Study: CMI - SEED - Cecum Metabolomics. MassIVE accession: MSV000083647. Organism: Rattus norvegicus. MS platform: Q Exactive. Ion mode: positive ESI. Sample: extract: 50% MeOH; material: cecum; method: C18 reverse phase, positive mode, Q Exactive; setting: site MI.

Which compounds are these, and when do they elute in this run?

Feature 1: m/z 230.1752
55.0547|6.2 C4H7+
60.0728|4.7
70.0653|9.7 C4H8N+
83.0493|5.9 C5H7O+
100.0755|47.2 C5H10NO+
101.0597|32.2 C5H9O2+
130.1228|29.2 C7H16NO+
169.9474|6.0
199.9318|5.9
212.1643|100.0 C12H22NO2+
230.1751|63.4 C12H24NO3+ precursor
ID: Ion formula C12H24NO3+; adduct and structure open. Retention time: 2.6 min.

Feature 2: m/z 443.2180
57.0395|2.8
72.0813|5.5 C4H10N+
73.9580|3.4
83.1184|2.7
98.0599|3.6
145.0284|19.0 C9H5O2+
172.0614|3.6
177.0548|100.0 C10H9O3+
178.0577|6.1
250.1430|5.9 C14H20NO3+
267.1706|32.6 C14H23N2O3+
268.1744|4.5
385.2887|3.5
413.0820|4.1
415.1795|4.1
ID: Ion formula C24H31N2O6+; adduct and structure open. Likely class: Cinnamic acids and derivatives. Retention time: 3.6 min.

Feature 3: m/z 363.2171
85.0649|92.6 C5H9O+
143.0857|14.9 C11H11+
145.1013|45.3 C11H13+
152.0708|16.4
163.1121|21.4 C11H15O+
183.1174|16.7 C14H15+
194.0814|19.5
197.1333|16.4 C15H17+
199.1479|37.6 C15H19+
201.1640|29.4 C15H21+
237.1638|15.1 C18H21+
239.1785|34.4 C18H23+
263.1803|19.7 C20H23+
267.1744|22.7 C19H23O+
281.1895|51.6 C20H25O+
285.1849|20.4 C19H25O2+
299.2005|43.5 C20H27O2+
309.1837|31.9
317.2107|80.3 C20H29O3+
327.1951|41.1 C21H27O3+
345.2059|100.0 C21H29O4+
363.2177|59.4 C21H31O5+ precursor
ID: Ion C21H31O5+, likely [M+H]+ of C21H30O5; structure open. Likely class: Steroids and steroid derivatives. Retention time: 2.9 min.
Possible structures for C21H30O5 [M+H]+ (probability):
5beta-Dihydroaldosterone, CC12CCC(=O)CC1CCC1C2C(O)CC2(C=O)C(C(=O)CO)CCC12: 0.10
CC(=O)C1CCC2C3CCC4CC(=O)CCC4(C)C3C(O)CC12C(=O)O: 0.05
not listed: 0.85

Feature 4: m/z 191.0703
121.0639|7.0 C8H9O+
131.0853|8.1
133.0652|6.5 C9H9O+
146.0603|12.9
148.0525|19.8 C9H8O2+•
153.8860|5.7
163.0751|48.2 C10H11O2+
176.0472|7.4 C10H8O3+•
191.0699|100.0 C11H11O3+ precursor
ID: Best structure, with high confidence: 3,4-Dimethoxycinnamic acid, COc1ccc(C=CC(=O)O)cc1OC (C11H12O4, [M+H-H2O]+). Retention time: 2.6 min.
Possible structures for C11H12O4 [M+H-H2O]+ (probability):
3,4-Dimethoxycinnamic acid, COc1ccc(C=CC(=O)O)cc1OC: 0.93
not listed: 0.07

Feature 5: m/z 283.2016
82.0653|79.7 C5H8N+
84.0809|100.0 C5H10N+
219.1859|17.5 C14H23N2+
237.1963|55.9 C14H25N2O+
281.2709|14.1
283.2011|70.4 C15H27N2O3+ precursor
ID: Ion formula C15H27N2O3+; adduct and structure open. Likely class: Carboxylic acids and derivatives. Retention time: 2.6 min.

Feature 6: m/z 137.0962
53.0390|0.7
55.0182|0.7
62.0329|0.8
67.0546|6.0 C5H7+
79.0545|1.4 C6H7+
81.0702|4.5 C6H9+
91.0542|18.8 C7H7+
93.0700|7.0 C7H9+
95.0491|3.2 C6H7O+
95.0856|4.9 C7H11+
96.0444|1.9
109.0646|3.1 C7H9O+
109.1010|5.2 C8H13+
114.9708|4.3
116.0298|0.9
119.0856|15.0 C9H11+
120.0887|1.1
122.0372|0.7
137.0961|100.0 C9H13O+ precursor
ID: Ion formula C9H13O+; adduct and structure open. Retention time: 2.7 min.

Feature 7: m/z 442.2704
72.0811|41.6 C4H10N+
77.9097|3.0
107.0494|16.5 C7H7O+
120.0807|3.5
205.1334|20.4 C12H17N2O+
206.1176|100.0 C12H16NO2+
207.1208|4.2
220.1333|4.1 C13H18NO2+
276.2076|6.1 C16H26N3O+
277.1905|4.6 C16H25N2O2+
399.1579|3.4
442.2689|52.5 C25H36N3O4+ precursor
ID: Ion C25H36N3O4+, likely [M+H]+ of C25H35N3O4; structure open. Likely class: Phenols. Retention time: 2.8 min.
Possible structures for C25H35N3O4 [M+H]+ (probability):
NCCCCN(CCCNC(=O)CCc1ccc(O)cc1)C(=O)CCc1ccc(O)cc1 (in silico): 0.17
O=C(CCc1ccc(O)cc1)NCCCCNCCCNC(=O)CCc1ccc(O)cc1 (in silico): 0.03
not listed: 0.80

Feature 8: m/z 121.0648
53.0391|7.8 C4H5+
57.0727|1.6
62.9294|13.3
64.9216|1.6
67.0544|3.2 C5H7+
69.0310|1.4
78.9970|2.2
79.0543|10.4 C6H7+
84.9598|14.2
91.0542|22.2 C7H7+
93.0699|51.1 C7H9+
95.0489|2.2 C6H7O+
97.0074|12.5
103.0541|31.5 C8H7+
103.9553|2.6
104.0577|2.0
105.0706|2.1
116.9660|2.7
121.0648|100.0 C8H9O+ precursor
ID: Ion formula C8H9O+; adduct and structure open. Retention time: 2.6 min.

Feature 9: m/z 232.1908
55.0547|10.6 C4H7+
84.0809|9.5 C5H10N+
84.9598|8.3
100.0762|6.2 C5H10NO+
101.0597|19.5 C5H9O2+
112.0756|37.3 C6H10NO+
114.1277|19.5 C7H16N+
129.1716|3.8
130.0863|4.9 C6H12NO2+
132.8635|4.7
136.9357|4.3
196.1690|9.6 C12H22NO+
214.1798|34.2 C12H24NO2+
232.1908|100.0 C12H26NO3+ precursor
ID: Ion C12H26NO3+, likely [M+H]+ of C12H25NO3; structure open. Retention time: 2.7 min.

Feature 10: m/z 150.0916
56.0500|2.0 C3H6N+
77.0982|1.3
79.0547|1.6 C6H7+
80.0497|7.2 C5H6N+
93.0700|2.3 C7H9+
100.0176|1.5
106.0653|32.7 C7H8N+
122.0967|12.5 C8H12N+
132.0808|6.1 C9H10N+
150.0915|100.0 C9H12NO+ precursor
ID: Ion formula C9H12NO+; adduct and structure open. May be an in-source fragment. Retention time: 2.9 min.

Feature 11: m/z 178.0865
58.0655|5.9 C3H8N+
91.0541|11.8 C7H7+
107.0492|2.9
119.0491|38.9 C8H7O+
121.1012|4.1
132.0807|100.0 C9H10N+
137.0595|11.3 C8H9O2+
155.9748|6.8
178.0866|18.3 C10H12NO2+ precursor
ID: Ion C10H12NO2+, likely [M+H]+ of C10H11NO2; structure open. Retention time: 2.6 min.
Possible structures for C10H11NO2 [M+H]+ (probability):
1,2,3,4-Tetrahydroisoquinoline-3-carboxylic acid, O=C(O)C1Cc2ccccc2CN1: 0.12
O=C(O)C1NCCc2ccccc21: 0.03
not listed: 0.85

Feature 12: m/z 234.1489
84.0807|7.3 C5H10N+
93.0697|12.4 C7H9+
95.0854|9.9 C7H11+
105.0700|6.9 C8H9+
107.0854|24.4 C8H11+
119.0856|28.0 C9H11+
121.1012|11.7 C9H13+
133.1011|8.9 C10H13+
135.1161|8.8 C10H15+
147.1170|9.2 C11H15+
147.1517|6.0
148.0756|10.5 C9H10NO+
164.8047|6.1
175.1483|48.8 C13H19+
176.1067|14.6 C11H14NO+
177.1262|7.3
191.1430|24.9 C13H19O+
192.1382|13.1 C12H18NO+
196.0597|6.2
216.1375|11.4 C14H18NO+
217.1593|9.5
234.1479|100.0 C14H20NO2+ precursor
ID: Ion formula probably C14H20NO2+. Retention time: 2.6 min.

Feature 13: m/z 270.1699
52.9385|6.1
74.9077|6.2
112.0755|7.0 C6H10NO+
213.9548|6.5
252.1592|100.0 C14H22NO3+
270.1701|75.4 C14H24NO4+ precursor
ID: Ion C14H24NO4+, likely [M+H]+ of C14H23NO4; structure open. Retention time: 3.1 min.

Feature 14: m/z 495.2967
56.0499|6.1 C3H6N+
58.0655|5.3 C3H8N+
70.0654|2.8 C4H8N+
84.0808|24.5 C5H10N+
98.0961|10.5 C6H12N+
100.0756|34.0 C5H10NO+
110.0964|2.5 C7H12N+
112.1119|36.0 C7H14N+
113.0706|7.1 C5H9N2O+
129.1385|8.1 C7H17N2+
155.1178|29.8 C8H15N2O+
171.1493|4.7 C9H19N2O+
213.0906|5.7 C14H13O2+
225.0907|15.9 C15H13O2+
253.0858|7.5 C16H13O3+
271.0970|10.7
350.1771|2.7
421.2119|6.5 C25H29N2O4+
452.2535|9.9 C26H34N3O4+
466.2693|24.2 C27H36N3O4+
478.2693|7.3 C28H36N3O4+
495.2961|100.0 C28H39N4O4+ precursor
ID: Ion C28H39N4O4+, likely [M+H]+ of C28H38N4O4; structure open. Likely class: Macrolactams. Retention time: 2.5 min.
Possible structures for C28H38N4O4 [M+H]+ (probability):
O=C1CC2NCCCNCCCCN(CCCN1)C(=O)CCc1ccc(O)c(c1)Oc1ccc2cc1 (in silico): 0.17
O=C1CC2NCCCNCCCCN(CCCN1)C(=O)C(Cc1ccc(O)cc1)c1cc2ccc1O (in silico): 0.03
not listed: 0.80

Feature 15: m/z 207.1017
67.0547|7.3 C5H7+
79.0543|8.3 C6H7+
84.9597|89.6
91.0542|38.9 C7H7+
102.9702|10.0
105.0699|31.6 C8H9+
117.0701|18.5 C9H9+
119.0855|87.5 C9H11+
125.0597|10.9 C7H9O2+
125.9862|10.4
133.1009|54.8 C10H13+
135.0809|7.2 C9H11O+
143.0857|26.6 C11H11+
143.9967|8.9
147.0804|32.9 C10H11O+
149.0590|6.4 C9H9O2+
161.0962|100.0 C11H13O+
162.0997|6.9
163.1120|30.0 C11H15O+
179.1066|20.1 C11H15O2+
189.0911|29.6 C12H13O2+
207.1013|54.0 C12H15O3+ precursor
ID: Ion formula C12H15O3+; adduct and structure open. Retention time: 2.7 min.
Possible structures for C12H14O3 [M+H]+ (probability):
4-methyl-2-oxatricyclo[6.3.1.04,12]dodec-7-ene-3,9-dione, CC12CCC=C3C(=O)CCC(OC1=O)C32: 0.08
3a,4,5,6,9,10-hexahydro-1H-benzo[d][1]benzofuran-2,8-dione, O=C1C=C2CCCC3OC(=O)CC23CC1: 0.08
CC12CCC(=O)C1C1(C=CC(=O)O1)CC2: 0.06
not listed: 0.78

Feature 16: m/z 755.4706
79.0625|2.7
146.9046|3.0
151.1933|3.1
265.2467|3.7
281.7468|3.1
291.8241|3.0
314.0565|3.2
318.8311|3.4
371.2206|16.8 C23H31O4+
389.2296|100.0 C21H34NaO5+
390.2321|13.1
488.2898|3.6
ID: Ion formula C42H68NaO10+; adduct and structure open. Retention time: 3.3 min.

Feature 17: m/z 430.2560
371.2198|13.5 C21H32NaO4+
372.2228|1.3
389.2299|100.0 C21H34NaO5+
390.2341|14.2
ID: Ion formula C23H37NNaO5+; adduct and structure open. This ion alone may not settle the call. Retention time: 3.4 min.

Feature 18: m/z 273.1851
81.0699|3.8 C6H9+
85.0649|4.9 C5H9O+
105.0699|3.9 C8H9+
119.0861|3.5 C9H11+
121.1017|4.0 C9H13+
123.0801|2.8 C8H11O+
131.0856|60.0 C10H11+
133.1012|2.9 C10H13+
145.1012|24.4 C11H13+
157.1015|16.1 C12H13+
159.1170|9.8 C12H15+
165.0913|3.0 C10H13O2+
171.1169|11.9 C13H15+
173.1330|2.8 C13H17+
199.1471|3.1
211.1486|14.2 C16H19+
213.1639|50.5 C16H21+
214.1674|3.3
227.1794|4.3 C17H23+
237.1637|3.4 C18H21+
255.1741|4.3 C18H23O+
273.1849|100.0 C18H25O2+ precursor
ID: Ion formula C18H25O2+; adduct and structure open. Retention time: 3.7 min.
Possible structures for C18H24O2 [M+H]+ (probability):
CC1(CC(=O)O)CCCC2(C)c3ccccc3CCC12 (in silico): 0.09
COC(=O)C1(C)CCCC2(C)c3ccccc3CCC12: 0.04
Cc1ccc2c(c1)C1(C)CCCC(C)(C(=O)O)C1CC2: 0.03
not listed: 0.84

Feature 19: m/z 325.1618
114.0665|6.5
157.0464|4.3 C5H10NaO4+
195.0913|5.3
263.1615|100.0 C14H24NaO3+
264.1652|8.2
297.1642|4.1
307.1510|32.2 C15H24NaO5+
308.0917|6.5
325.1629|27.1 C15H26NaO6+ precursor
ID: Ion C15H26NaO6+, likely [M+Na]+ of C15H26O6; structure open. Retention time: 2.9 min.

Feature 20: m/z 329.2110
85.0648|29.4 C5H9O+
93.0697|4.1 C7H9+
105.0695|5.1 C8H9+
107.0853|5.5 C8H11+
145.1008|6.2 C11H13+
147.1171|3.9 C11H15+
159.1167|4.6 C12H15+
169.1015|6.2 C13H13+
171.1167|15.6 C13H15+
187.1475|4.1 C14H19+
209.1325|4.5 C16H17+
225.1646|6.0 C17H21+
227.1793|6.6 C17H23+
241.1584|5.4 C17H21O+
251.1789|7.8 C19H23+
269.1895|29.0 C19H25O+
270.1936|5.0
285.1849|8.4 C19H25O2+
287.1999|17.3 C19H27O2+
293.1863|4.0
311.2010|29.4 C21H27O2+
329.2112|100.0 C21H29O3+ precursor
ID: Ion formula C21H29O3+; adduct and structure open. Retention time: 2.7 min.

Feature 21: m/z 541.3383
63.0309|2.5
84.0809|4.9 C5H10N+
98.0963|5.0 C6H12N+
99.0646|2.2
100.0754|2.1
107.0493|2.1
112.1120|38.6 C7H14N+
129.1386|29.8 C7H17N2+
151.0756|9.1 C9H11O2+
155.1181|5.6 C8H15N2O+
191.0702|100.0 C11H11O3+
192.0728|5.2
206.1172|9.3 C12H16NO2+
247.1442|3.9
248.1270|17.4 C12H16N4O2+•
319.2015|4.4 C18H27N2O3+
326.2448|2.7
360.2260|2.3
362.2454|4.4
377.2555|13.2 C20H33N4O3+
529.6618|2.6
541.3397|44.1 C30H45N4O5+ precursor
ID: Ion C30H45N4O5+, likely [M+H]+ of C30H44N4O5; structure open. Retention time: 2.5 min.

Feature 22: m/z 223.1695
60.0813|5.7
67.0545|13.8 C5H7+
81.0702|56.5 C6H9+
90.9282|6.2
93.0696|10.3 C7H9+
95.0854|100.0 C7H11+
96.0890|7.5
107.0855|65.8 C8H11+
107.9830|6.5
109.1013|54.5 C8H13+
121.1010|8.1 C9H13+
123.1171|26.5 C9H15+
163.1486|30.3 C12H19+
177.0434|41.5
187.1470|9.1
195.0544|7.8
223.1693|42.0 C14H23O2+ precursor
ID: Ion formula C14H23O2+; adduct and structure open. Retention time: 2.6 min.

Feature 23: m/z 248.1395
83.9950|3.8
84.9543|3.7
101.0601|4.2 C5H9O2+
148.0869|4.2 C8H10N3+
148.1124|6.5 C10H14N+
170.0478|3.8
185.1105|4.0
212.1186|21.8 C13H14N3+
230.1292|99.4 C13H16N3O+
248.1401|100.0 C13H18N3O2+ precursor
ID: Ion C13H18N3O2+, likely [M+H]+ of C13H17N3O2; structure open. Retention time: 2.8 min.
Possible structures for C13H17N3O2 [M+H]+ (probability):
OC12ONC(c3ccccn3)C1N1CCC2CC1: 0.06
5-[(3-cyano-4,6-dimethyl-2-pyridinyl)amino]pentanoic acid, Cc1cc(C)c(C#N)c(NCCCCC(=O)O)n1: 0.04
not listed: 0.90

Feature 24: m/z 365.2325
81.0700|16.6 C6H9+
107.0857|6.7 C8H11+
117.0699|6.1 C9H9+
133.1009|5.9 C10H13+
143.0858|7.1 C11H11+
145.1013|5.6 C11H13+
147.1161|6.5 C11H15+
157.1018|6.0 C12H13+
159.1177|5.9 C12H15+
239.1796|19.2 C18H23+
251.1796|14.5 C19H23+
257.1911|9.1
265.1944|12.9 C20H25+
275.1794|5.4 C21H23+
283.2048|10.9 C20H27O+
293.1893|7.0 C21H25O+
301.2158|12.5 C20H29O2+
311.1999|100.0 C21H27O2+
312.2045|14.8
329.2109|32.2 C21H29O3+
347.2231|23.2
365.2337|32.7 C21H33O5+ precursor
ID: Ion C21H33O5+, likely [M+H]+ of C21H32O5; structure open. Retention time: 3.1 min.
Possible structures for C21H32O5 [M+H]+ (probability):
3a,11b,21-Trihydroxy-20-oxo-5b-pregnan-18-al, CC12CCC(O)CC1CCC1C2C(O)CC2(C=O)C(C(=O)CO)CCC12: 0.27
Tetrahydrocortisone, CC12CCC(O)CC1CCC1C2C(=O)CC2(C)C1CCC2(O)C(=O)CO: 0.16
Tetrahydroaldosterone, CC12CCC(O)CC1CCC1C2C2CC3(C(O)O2)C(C(=O)CO)CCC13: 0.05
not listed: 0.52
